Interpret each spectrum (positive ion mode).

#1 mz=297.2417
297.2395 999 precursor
147.1166 676 C11H15+
109.1014 674 C8H13+
279.2314 431 C18H31O2+
121.1013 287
123.1169 286 C9H15+
261.2208 253 C18H29O+
135.1168 219 C10H15+
165.1273 215 C11H17O+
107.0857 209 C8H11+
243.2108 196 C18H27+
163.1480 145 C12H19+
153.1275 140 C10H17O+
131.0855 140 C10H11+
137.1322 130 C10H17+
119.0857 123 C9H11+
127.1115 121 C8H15O+
181.1582 119 C12H21O+
ID: [M+H]+ of C18H32O3. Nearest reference: FA 18:2;O; the fit is partial. RT 341 s.

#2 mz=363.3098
133.0858 999
195.1223 382 C8H19O5+
151.0963 160 C6H15O4+
177.1120 115
107.0705 89
111.1171 70
149.0230 19
ID: Neutral formula C20H42O5 ([M+H]+); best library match 3,6,9,12-Tetraoxatetracosan-1-ol, SMILES CCCCCCCCCCCCOCCOCCOCCOCCO. Chain, branch and double-bond positions are not determined. RT 343 s.

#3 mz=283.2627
135.1167 999 C10H15+
149.1323 768 C11H17+
121.1012 760
107.0858 581 C8H11+
109.1014 572 C8H13+
163.1481 523
247.2415 496 C18H31+
177.1637 406
139.1115 385 C9H15O+
125.0961 371 C8H13O+
111.0806 344 C7H11O+
111.1171 340 C8H15+
153.1272 282 C10H17O+
191.1789 269
123.1169 262 C9H15+
167.1429 220 C11H19O+
265.2520 141 C18H33O+
181.1585 117 C12H21O+
ID: Level 3: C18H34O2 | [M+H]+ | FA 18:1 or isomer. Double-bond position and branching are not determined. RT 352 s.

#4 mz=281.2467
109.1014 999 C8H13+
245.2259 748 C18H29+
133.1010 637 C10H13+
147.1166 568 C11H15+
111.1170 518 C8H15+
161.1323 516
123.1169 478 C9H15+
119.0856 453 C9H11+
121.1012 380
107.0857 354 C8H11+
175.1477 353
149.1322 350 C11H17+
135.1166 349 C10H15+
105.0702 328 C8H9+
263.2363 294 C18H31O+
163.1476 256 C12H19+
189.1636 250
151.1114 230 C10H15O+
ID: C18H32O2, [M+H]+: FA 18:2 or an isomer (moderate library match). The chain is known only by its carbons and double bonds. RT 367 s.

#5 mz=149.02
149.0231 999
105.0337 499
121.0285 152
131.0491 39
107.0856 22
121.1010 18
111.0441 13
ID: Not annotated. RT 375 s.

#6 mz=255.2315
135.1167 999 C10H15+
149.1323 859
121.1013 805
219.2105 750
107.0858 612 C8H11+
163.1479 598
109.1013 476 C8H13+
139.1116 388 C9H15O+
125.0961 340 C8H13O+
123.1168 304 C9H15+
153.1272 301 C10H17O+
111.0807 299 C7H11O+
111.1171 250 C8H15+
167.1429 243 C11H19O+
237.2210 220
177.1640 184 C13H21+
137.1324 171 C10H17+
115.0756 128 C6H11O2+
ID: Tentative: FA 16:1 (C16H30O2, [M+H]+). Double-bond position and branching are not determined. RT 386 s.

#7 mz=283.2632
149.1324 999 C11H17+
135.1167 895 C10H15+
121.1012 834
107.0857 664 C8H11+
109.1013 563 C8H13+
247.2416 471 C18H31+
111.1169 402 C8H15+
163.1478 392
111.0804 361 C7H11O+
125.0961 351 C8H13O+
139.1118 302 C9H15O+
177.1639 290
153.1268 265 C10H17O+
191.1793 235
123.1169 210 C9H15+
137.1325 155 C10H17+
115.0754 124 C6H11O2+
265.2518 121 C18H33O+
ID: [M+H]+ of C18H34O2. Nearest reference: FA 18:1; the fit is partial. RT 397 s.

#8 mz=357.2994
121.1012 999
135.1167 894 C10H15+
247.2414 717 C18H31+
109.1014 515 C8H13+
339.2894 507 C21H39O3+
265.2524 446 C18H33O+
149.1320 377 C11H17+
107.0857 349 C8H11+
123.1169 245 C9H15+
163.1480 190 C12H19+
111.1171 172 C8H15+
111.0804 122 C7H11O+
151.1479 119 C11H19+
165.1643 111 C12H21+
139.1115 108 C9H15O+
177.1636 104 C13H21+
125.0961 97 C8H13O+
191.1797 94 C14H23+
ID: Level 3: C21H40O4 | [M+H]+ | MG 18:1 or isomer. RT 400 s.

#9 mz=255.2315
135.1167 999 C10H15+
149.1324 875
121.1013 797
219.2104 669
163.1479 555
107.0858 537 C8H11+
109.1014 439 C8H13+
139.1115 348 C9H15O+
125.0961 323 C8H13O+
111.0806 297 C7H11O+
153.1272 288 C10H17O+
111.1170 268 C8H15+
123.1168 238 C9H15+
237.2211 222
177.1636 207 C13H21+
167.1428 195 C11H19O+
137.1323 163 C10H17+
181.1584 130 C12H21O+
ID: C16H30O2, [M+H]+: FA 16:1 or an isomer (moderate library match). The chain is known only by its carbons and double bonds. RT 400 s.

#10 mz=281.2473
245.2258 999 C18H29+
133.1012 771 C10H13+
109.1014 698 C8H13+
161.1321 604
111.1171 560 C8H15+
147.1166 534 C11H15+
107.0857 458 C8H11+
175.1477 425
123.1169 412 C9H15+
263.2365 382 C18H31O+
135.1169 381 C10H15+
121.1012 373
149.1321 370 C11H17+
119.0856 352 C9H11+
189.1636 342
137.0959 270 C9H13O+
163.1480 265 C12H19+
137.1325 260 C10H17+
ID: Tentative: FA 18:2 (C18H32O2, [M+H]+). Double-bond position and branching are not determined. RT 402 s.

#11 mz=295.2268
277.2158 999 C18H29O2+
151.1117 587 C10H15O+
109.1013 478 C8H13+
133.1013 394 C10H13+
295.2281 369 precursor
107.0858 366 C8H11+
125.0958 365
121.1010 346
161.1320 335 C12H17+
135.1169 330 C10H15+
119.0858 312 C9H11+
147.1167 295 C11H15+
105.0702 270 C8H9+
165.1272 240 C11H17O+
179.1430 233 C12H19O+
259.2055 225 C18H27O+
123.1169 198 C9H15+
163.1110 183 C11H15O+
ID: C18H30O3, [M+H]+: FA 18:3;O or an isomer (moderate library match). Only the carbons, unsaturation and extra oxygens of the chain are known. RT 405 s.

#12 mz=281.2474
109.1014 999 C8H13+
245.2262 892 C18H29+
133.1010 885 C10H13+
123.1169 879 C9H15+
141.1272 823
107.0858 785 C8H11+
147.1166 598 C11H15+
121.1013 597
119.0857 575 C9H11+
161.1322 530
105.0701 388 C8H9+
135.1168 380 C10H15+
263.2365 340 C18H31O+
111.1169 327 C8H15+
175.1482 310
151.1118 288 C10H15O+
137.1325 279 C10H17+
163.1477 263 C12H19+
ID: Tentative: FA 18:2 (C18H32O2, [M+H]+). The chain is known only by its carbons and double bonds. RT 409 s.

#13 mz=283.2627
135.1167 999 C10H15+
149.1323 781 C11H17+
121.1013 770
109.1014 578 C8H13+
107.0858 560 C8H11+
247.2418 551 C18H31+
163.1477 530
139.1116 467 C9H15O+
177.1635 369
111.1170 362 C8H15+
125.0962 342 C8H13O+
153.1272 317 C10H17O+
111.0806 297 C7H11O+
191.1790 276
123.1169 250 C9H15+
167.1429 180 C11H19O+
265.2522 178 C18H33O+
181.1584 168 C12H21O+
ID: Level 3: C18H34O2 | [M+H]+ | FA 18:1 or isomer. Double-bond position and branching are not determined. RT 420 s.

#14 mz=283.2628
135.1168 999 C10H15+
121.1013 830
149.1324 725 C11H17+
107.0859 648 C8H11+
109.1014 535 C8H13+
163.1478 524
247.2416 463 C18H31+
125.0962 449 C8H13O+
111.1170 433 C8H15+
139.1117 426 C9H15O+
111.0807 366 C7H11O+
153.1274 356 C10H17O+
177.1639 349
123.1168 296 C9H15+
191.1789 252
265.2525 169 C18H33O+
167.1430 154 C11H19O+
115.0756 148 C6H11O2+
ID: Tentative: FA 18:1 (C18H34O2, [M+H]+). RT 426 s.

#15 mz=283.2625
149.1323 999 C11H17+
135.1166 872 C10H15+
121.1012 832
107.0857 621 C8H11+
247.2418 617 C18H31+
163.1479 515
109.1015 497 C8H13+
139.1116 460 C9H15O+
177.1635 438
125.0960 388 C8H13O+
111.1169 387 C8H15+
111.0806 331 C7H11O+
153.1273 316 C10H17O+
191.1794 289
123.1168 273 C9H15+
167.1434 216 C11H19O+
265.2516 216 C18H33O+
181.1581 165 C12H21O+
ID: C18H34O2, [M+H]+: FA 18:1 or an isomer (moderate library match). RT 435 s.

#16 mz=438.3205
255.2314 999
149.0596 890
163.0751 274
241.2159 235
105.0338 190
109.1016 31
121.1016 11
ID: No confident match or formula. RT 453 s.

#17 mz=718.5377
577.5185 999 C37H69O4+
109.1013 312 C8H13+
121.1011 140
265.2514 126 C18H33O+
123.1167 113 C9H15+
135.1168 106 C10H15+
239.2362 104 C16H31O+
308.2935 98 C20H38NO+
111.1169 83 C8H15+
149.1323 73 C11H17+
247.2414 69 C18H31+
339.2890 66 C21H39O3+
313.2736 62 C19H37O3+
184.0735 60 C5H15NO4P+
137.1322 49 C10H17+
163.1476 30
282.2788 24
107.0856 20
ID: Level 4: C39H77NO8P+. RT 457 s.

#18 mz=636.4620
636.4653 999 precursor
211.0938 888
495.4397 827 C31H59O4+
212.0974 319
109.1014 271 C8H13+
618.4527 146
123.1171 133 C9H15+
395.3671 121
111.1171 60 C8H15+
482.5298 60
413.3762 54
159.1169 49 C12H15+
268.2658 38
137.1328 34
447.4602 31
189.0100 30
ID: Lipid: PE 28:0 (C33H66NO8P, [M+H]+). RT 470 s.

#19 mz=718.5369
577.5192 999 C37H69O4+
109.1015 297 C8H13+
123.1168 150 C9H15+
149.1327 110 C11H17+
239.2367 109 C16H31O+
135.1165 60 C10H15+
265.2526 58 C18H33O+
184.0729 57 C5H15NO4P+
121.1013 55
107.0859 54 C8H11+
137.1322 53 C10H17+
111.1169 52 C8H15+
434.2213 49
339.2909 43
308.2938 42 C20H38NO+
247.2426 42 C18H31+
125.1324 34
249.8619 33
ID: Level 4: C39H77NO8P+. RT 472 s.

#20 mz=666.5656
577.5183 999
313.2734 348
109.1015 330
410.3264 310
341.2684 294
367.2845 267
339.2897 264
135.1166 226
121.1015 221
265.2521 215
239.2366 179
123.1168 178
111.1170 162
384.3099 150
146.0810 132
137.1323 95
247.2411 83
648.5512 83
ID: Unassigned. RT 483 s.

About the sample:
Organisms in the study include: Homo sapiens, Felis catus
Instrument: qExactive
Sample: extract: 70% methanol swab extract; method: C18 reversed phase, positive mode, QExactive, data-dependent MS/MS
Title: Fermentation Festival Samples GNPS
